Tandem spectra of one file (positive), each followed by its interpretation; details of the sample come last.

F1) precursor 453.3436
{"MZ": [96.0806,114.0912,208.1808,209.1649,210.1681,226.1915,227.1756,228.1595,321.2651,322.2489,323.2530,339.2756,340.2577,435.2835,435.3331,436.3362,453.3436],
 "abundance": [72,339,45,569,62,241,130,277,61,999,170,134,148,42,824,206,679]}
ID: Composition C24H45N4O4+; not identified further. (p = 0.98). Retention time: 367 s.
Peak assignments: m/z 96.0806 C6H10N+; m/z 114.0912 C6H12NO+; m/z 208.1808 C12H22N3+; m/z 209.1649 C12H21N2O+; m/z 226.1915 C12H24N3O+; m/z 227.1756 C12H23N2O2+; m/z 228.1595 C12H22NO3+; m/z 321.2651 C18H33N4O+; m/z 322.2489 C18H32N3O2+; m/z 339.2756 C18H35N4O2+; m/z 435.3331 C24H43N4O3+; m/z 453.3436 C24H45N4O4+ precursor

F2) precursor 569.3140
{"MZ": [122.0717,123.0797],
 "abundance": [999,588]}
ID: Best structure, with high confidence: dodecaethylene glycol, OCCOCCOCCOCCOCCOCCOCCOCCOCCOCCOCCOCCO (C24H50O13, [M+Na]+). This ion alone may not settle the call. (p = 0.90). Retention time: 379 s.
Peak assignments: m/z 122.0717 C8H10O+•; m/z 123.0797 C8H11O+

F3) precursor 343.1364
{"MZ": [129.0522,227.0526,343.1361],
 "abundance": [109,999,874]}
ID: C14H24NaO8+; most likely C14H24O8 as [M+Na]+. No structure assigned. (p = 0.99). Retention time: 379 s.
Peak assignments: m/z 129.0522 C4H10NaO3+; m/z 227.0526 C8H12NaO6+; m/z 343.1361 C14H24NaO8+ precursor

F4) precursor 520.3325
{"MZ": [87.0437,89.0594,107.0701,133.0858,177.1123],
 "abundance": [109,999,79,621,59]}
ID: undecaethylene glycol, C22H46O12, [M+NH4]+, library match (level 2). SMILES OCCOCCOCCOCCOCCOCCOCCOCCOCCOCCOCCO. Retention time: 382 s.
Peak assignments: m/z 87.0437 C4H7O2+; m/z 89.0594 C4H9O2+; m/z 133.0858 C6H13O3+; m/z 177.1123 C8H17O4+

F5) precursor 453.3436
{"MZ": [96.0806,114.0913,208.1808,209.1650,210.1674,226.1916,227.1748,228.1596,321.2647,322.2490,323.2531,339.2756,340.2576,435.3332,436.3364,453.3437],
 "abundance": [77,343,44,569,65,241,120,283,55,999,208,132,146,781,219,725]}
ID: Composition C24H45N4O4+; not identified further. (p = 0.98). Retention time: 383 s.
Peak assignments: m/z 96.0806 C6H10N+; m/z 114.0913 C6H12NO+; m/z 208.1808 C12H22N3+; m/z 209.1650 C12H21N2O+; m/z 226.1916 C12H24N3O+; m/z 227.1748 C12H23N2O2+; m/z 228.1596 C12H22NO3+; m/z 321.2647 C18H33N4O+; m/z 322.2490 C18H32N3O2+; m/z 339.2756 C18H35N4O2+; m/z 435.3332 C24H43N4O3+; m/z 453.3437 C24H45N4O4+ precursor

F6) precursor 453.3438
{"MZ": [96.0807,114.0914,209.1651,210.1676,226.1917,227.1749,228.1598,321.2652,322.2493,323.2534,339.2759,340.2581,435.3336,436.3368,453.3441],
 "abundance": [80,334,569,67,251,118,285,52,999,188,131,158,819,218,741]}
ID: Composition C24H45N4O4+; not identified further. (p = 0.98). Retention time: 376 s.
Peak assignments: m/z 96.0807 C6H10N+; m/z 114.0914 C6H12NO+; m/z 209.1651 C12H21N2O+; m/z 226.1917 C12H24N3O+; m/z 227.1749 C12H23N2O2+; m/z 228.1598 C12H22NO3+; m/z 321.2652 C18H33N4O+; m/z 322.2493 C18H32N3O2+; m/z 339.2759 C18H35N4O2+; m/z 340.2581 C18H34N3O3+; m/z 435.3336 C24H43N4O3+; m/z 453.3441 C24H45N4O4+ precursor

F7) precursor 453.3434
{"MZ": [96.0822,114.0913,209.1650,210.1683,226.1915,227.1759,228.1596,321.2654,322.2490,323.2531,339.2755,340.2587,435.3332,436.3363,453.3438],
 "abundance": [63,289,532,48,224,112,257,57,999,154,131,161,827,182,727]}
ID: Composition C24H45N4O4+; not identified further. Class: Lactams. (p = 0.98). Retention time: 366 s.
Peak assignments: m/z 114.0913 C6H12NO+; m/z 209.1650 C12H21N2O+; m/z 226.1915 C12H24N3O+; m/z 227.1759 C12H23N2O2+; m/z 228.1596 C12H22NO3+; m/z 321.2654 C18H33N4O+; m/z 322.2490 C18H32N3O2+; m/z 339.2755 C18H35N4O2+; m/z 340.2587 C18H34N3O3+; m/z 435.3332 C24H43N4O3+; m/z 453.3438 C24H45N4O4+ precursor

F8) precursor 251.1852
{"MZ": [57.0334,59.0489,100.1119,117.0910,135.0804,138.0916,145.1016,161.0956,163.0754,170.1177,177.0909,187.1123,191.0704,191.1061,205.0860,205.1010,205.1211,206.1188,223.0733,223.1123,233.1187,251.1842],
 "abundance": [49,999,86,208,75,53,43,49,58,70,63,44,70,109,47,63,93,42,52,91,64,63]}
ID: C12H27O5+; most likely C12H26O5 as [M+H]+. No structure assigned. Class: Organooxygen compounds. (p = 0.97). Retention time: 389 s.
Candidates for C12H26O5 [M+H]+, with the chance of each: Tetrapropylene glycol, CC(O)COC(C)COC(C)COC(C)CO (0.49); CC(O)COC(C)COCC(C)OCC(C)O (0.05); not listed (0.46)
Peak assignments: m/z 57.0334 C3H5O+; m/z 59.0489 C3H7O+; m/z 117.0910 C6H13O2+; m/z 135.0804 C9H11O+; m/z 251.1842 C12H27O5+ precursor

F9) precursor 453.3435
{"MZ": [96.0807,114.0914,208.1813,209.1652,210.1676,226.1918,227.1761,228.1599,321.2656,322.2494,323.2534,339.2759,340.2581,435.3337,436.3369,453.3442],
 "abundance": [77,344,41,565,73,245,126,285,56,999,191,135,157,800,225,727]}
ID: Composition C24H45N4O4+; not identified further. (p = 0.98). Retention time: 374 s.
Peak assignments: m/z 96.0807 C6H10N+; m/z 114.0914 C6H12NO+; m/z 208.1813 C12H22N3+; m/z 209.1652 C12H21N2O+; m/z 226.1918 C12H24N3O+; m/z 227.1761 C12H23N2O2+; m/z 228.1599 C12H22NO3+; m/z 322.2494 C18H32N3O2+; m/z 339.2759 C18H35N4O2+; m/z 340.2581 C18H34N3O3+; m/z 435.3337 C24H43N4O3+; m/z 453.3442 C24H45N4O4+ precursor

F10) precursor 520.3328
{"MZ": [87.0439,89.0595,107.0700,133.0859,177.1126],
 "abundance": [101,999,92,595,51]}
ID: Neutral formula C22H46O12 ([M+NH4]+); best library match undecaethylene glycol, SMILES OCCOCCOCCOCCOCCOCCOCCOCCOCCOCCOCCO. Retention time: 372 s.
Peak assignments: m/z 87.0439 C4H7O2+; m/z 89.0595 C4H9O2+; m/z 133.0859 C6H13O3+; m/z 177.1126 C8H17O4+

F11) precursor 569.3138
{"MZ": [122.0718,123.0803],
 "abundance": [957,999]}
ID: Best structure, with high confidence: dodecaethylene glycol, OCCOCCOCCOCCOCCOCCOCCOCCOCCOCCOCCOCCO (C24H50O13, [M+Na]+). Class: Organooxygen compounds. This ion alone may not settle the call. (p = 0.90). Retention time: 393 s.
Peak assignments: m/z 122.0718 C8H10O+•; m/z 123.0803 C8H11O+

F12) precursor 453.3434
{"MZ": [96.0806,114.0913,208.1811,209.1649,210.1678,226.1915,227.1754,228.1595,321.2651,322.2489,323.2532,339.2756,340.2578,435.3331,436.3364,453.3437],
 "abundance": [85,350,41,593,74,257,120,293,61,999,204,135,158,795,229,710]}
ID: Composition C24H45N4O4+; not identified further. (p = 0.98). Retention time: 385 s.
Peak assignments: m/z 96.0806 C6H10N+; m/z 114.0913 C6H12NO+; m/z 208.1811 C12H22N3+; m/z 209.1649 C12H21N2O+; m/z 226.1915 C12H24N3O+; m/z 227.1754 C12H23N2O2+; m/z 228.1595 C12H22NO3+; m/z 321.2651 C18H33N4O+; m/z 322.2489 C18H32N3O2+; m/z 339.2756 C18H35N4O2+; m/z 435.3331 C24H43N4O3+; m/z 453.3437 C24H45N4O4+ precursor

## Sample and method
Source given for the study: environmental samples
MS platform: Q Exactive
Study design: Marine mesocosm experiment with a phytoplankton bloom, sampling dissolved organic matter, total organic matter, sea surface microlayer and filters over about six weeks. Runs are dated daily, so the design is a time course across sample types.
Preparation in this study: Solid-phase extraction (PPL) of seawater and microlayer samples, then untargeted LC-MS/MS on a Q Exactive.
Material: total organic matter
Setting: seaspray mesocosm
Extract: solid-phase extraction (PPL)
Data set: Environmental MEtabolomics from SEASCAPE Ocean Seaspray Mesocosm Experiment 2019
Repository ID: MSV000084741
